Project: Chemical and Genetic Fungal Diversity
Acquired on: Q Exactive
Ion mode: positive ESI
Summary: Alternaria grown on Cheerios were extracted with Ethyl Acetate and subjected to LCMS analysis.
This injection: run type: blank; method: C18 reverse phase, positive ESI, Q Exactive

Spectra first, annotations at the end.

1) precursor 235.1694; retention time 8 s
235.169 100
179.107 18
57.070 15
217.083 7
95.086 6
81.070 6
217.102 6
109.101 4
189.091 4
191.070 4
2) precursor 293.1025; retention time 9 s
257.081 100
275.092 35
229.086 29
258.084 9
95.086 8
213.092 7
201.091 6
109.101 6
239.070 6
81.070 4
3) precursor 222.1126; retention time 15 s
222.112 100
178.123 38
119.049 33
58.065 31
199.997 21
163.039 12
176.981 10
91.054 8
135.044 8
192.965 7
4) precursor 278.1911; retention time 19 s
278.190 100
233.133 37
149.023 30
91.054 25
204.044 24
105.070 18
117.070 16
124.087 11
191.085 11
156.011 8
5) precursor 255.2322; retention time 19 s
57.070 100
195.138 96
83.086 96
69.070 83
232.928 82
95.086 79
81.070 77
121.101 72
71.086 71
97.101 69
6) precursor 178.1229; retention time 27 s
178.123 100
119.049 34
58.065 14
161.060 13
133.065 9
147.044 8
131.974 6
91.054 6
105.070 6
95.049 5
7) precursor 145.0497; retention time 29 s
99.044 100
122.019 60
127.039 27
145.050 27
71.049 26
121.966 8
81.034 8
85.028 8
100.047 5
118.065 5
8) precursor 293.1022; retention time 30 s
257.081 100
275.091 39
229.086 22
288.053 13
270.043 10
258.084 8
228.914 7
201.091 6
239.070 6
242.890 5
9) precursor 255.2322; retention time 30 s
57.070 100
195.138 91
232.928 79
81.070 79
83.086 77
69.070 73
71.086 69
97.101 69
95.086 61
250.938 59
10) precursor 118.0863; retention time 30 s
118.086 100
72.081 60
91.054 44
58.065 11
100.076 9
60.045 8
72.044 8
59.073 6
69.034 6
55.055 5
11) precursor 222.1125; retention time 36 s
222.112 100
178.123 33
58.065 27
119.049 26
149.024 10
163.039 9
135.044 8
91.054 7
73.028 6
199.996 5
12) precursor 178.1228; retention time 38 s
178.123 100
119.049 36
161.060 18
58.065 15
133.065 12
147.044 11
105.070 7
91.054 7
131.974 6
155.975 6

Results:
1 (235.1694): Composition C15H23O2+; not identified further.
Peak formulas, by exact mass: 57.070 C4H9+; 81.070 C6H9+; 95.086 C7H11+; 109.101 C8H13+; 179.107 C11H15O2+ (loss of C4H8); 235.169 C15H23O2+ precursor
2 (293.1025): C15H16O6, [M+H]+: Altenuene or an isomer (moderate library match). c12c(O)cc(OC)cc1C1=CC(O)C(O)CC1(C)OC2=O. Compound class: Benzopyrans.
Peak formulas, by exact mass: 201.091 C13H13O2+ (loss of C2H4O4); 213.092 C14H13O2+ (loss of CH4O4); 229.086 C14H13O3+ (loss of CH2O2 + H2O); 239.070 C15H11O3+ (loss of 3 H2O); 257.081 C15H13O4+ (loss of 2 H2O); 275.092 C15H15O5+ (loss of H2O)
3 (222.1126): Composition C12H16NO3+; not identified further.
Structure candidates for C12H16NO3 [M]+, most likely first: 10% C[N+](C)(C)CC(=O)c1ccc(C(=O)O)cc1 (in silico); 10% C[N+](C)(C)C(C(=O)O)C(=O)c1ccccc1 (in silico); 80% none of these
Peak formulas, by exact mass: 58.065 C3H8N+; 91.054 C7H7+; 119.049 C8H7O+; 135.044 C8H7O2+ (loss of C4H9NO); 163.039 C9H7O3+ (loss of C3H9N); 178.123 C11H16NO+ (loss of CO2); 222.112 C12H16NO3+ precursor
4 (278.1911): Composition C20H24N+; not identified further. Class: Dibenzocycloheptenes.
Peak formulas, by exact mass: 91.054 C7H7+; 105.070 C8H9+; 117.070 C9H9+; 191.085 C15H11+ (loss of C5H13N); 233.133 C18H17+ (loss of C2H7N); 278.190 C20H24N+ precursor
5 (255.2322): Composition C16H31O2+; not identified further. Class: Fatty Acyls.
Peak formulas, by exact mass: 57.070 C4H9+; 69.070 C5H9+; 71.086 C5H11+; 81.070 C6H9+; 83.086 C6H11+; 95.086 C7H11+; 97.101 C7H13+; 121.101 C9H13+
6 (178.1229): Composition C11H16NO+; not identified further. May be an in-source fragment.
Peak formulas, by exact mass: 58.065 C3H8N+; 91.054 C7H7+ (loss of C4H9NO); 95.049 C6H7O+ (loss of C5H9N); 105.070 C8H9+ (loss of C3H7NO); 119.049 C8H7O+ (loss of C3H9N); 133.065 C9H9O+ (loss of C2H7N); 178.123 C11H16NO+ precursor
7 (145.0497): Composition C6H9O4+; not identified further.
Peak formulas, by exact mass: 71.049 C4H7O+ (loss of C2H2O3); 81.034 C5H5O+ (loss of CH2O2 + H2O); 85.028 C4H5O2+ (loss of C2H4O2); 99.044 C5H7O2+ (loss of CH2O2); 127.039 C6H7O3+ (loss of H2O); 145.050 C6H9O4+ precursor
8 (293.1022): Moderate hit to Altenuene, C1(O)CC2(C)OC(=O)c3c(O)cc(OC)cc3C2=CC1O; C15H16O6 as [M+H]+. The formula is firmer than the structure. Belongs to Organoheterocyclic compounds / Benzopyrans.
Peak formulas, by exact mass: 201.091 C13H13O2+ (loss of C2H4O4); 229.086 C14H13O3+ (loss of CH2O2 + H2O); 239.070 C15H11O3+ (loss of 3 H2O); 257.081 C15H13O4+ (loss of 2 H2O); 275.091 C15H15O5+ (loss of H2O)
9 (255.2322): Composition C16H31O2+; not identified further. Class: Fatty Acyls.
Peak formulas, by exact mass: 57.070 C4H9+; 69.070 C5H9+; 71.086 C5H11+; 81.070 C6H9+; 83.086 C6H11+; 95.086 C7H11+; 97.101 C7H13+
10 (118.0863): Composition C5H12NO2+; not identified further.
Peak formulas, by exact mass: 55.055 C4H7+ (loss of CH5NO2); 58.065 C3H8N+ (loss of C2H4O2); 60.045 C2H6NO+ (loss of C3H6O); 69.034 C4H5O+ (loss of CH7NO); 72.044 C3H6NO+ (loss of C2H6O); 72.081 C4H10N+ (loss of CH2O2); 100.076 C5H10NO+ (loss of H2O); 118.086 C5H12NO2+ precursor
11 (222.1125): Composition C12H16NO3+; not identified further.
Peak formulas, by exact mass: 58.065 C3H8N+; 73.028 C3H5O2+; 91.054 C7H7+; 119.049 C8H7O+; 135.044 C8H7O2+ (loss of C4H9NO); 149.024 C8H5O3+ (loss of C4H11N); 163.039 C9H7O3+ (loss of C3H9N); 178.123 C11H16NO+ (loss of CO2); 222.112 C12H16NO3+ precursor
12 (178.1228): Composition C11H16NO+; not identified further. May be an in-source fragment.
Peak formulas, by exact mass: 58.065 C3H8N+; 91.054 C7H7+ (loss of C4H9NO); 105.070 C8H9+ (loss of C3H7NO); 119.049 C8H7O+ (loss of C3H9N); 133.065 C9H9O+ (loss of C2H7N); 178.123 C11H16NO+ precursor
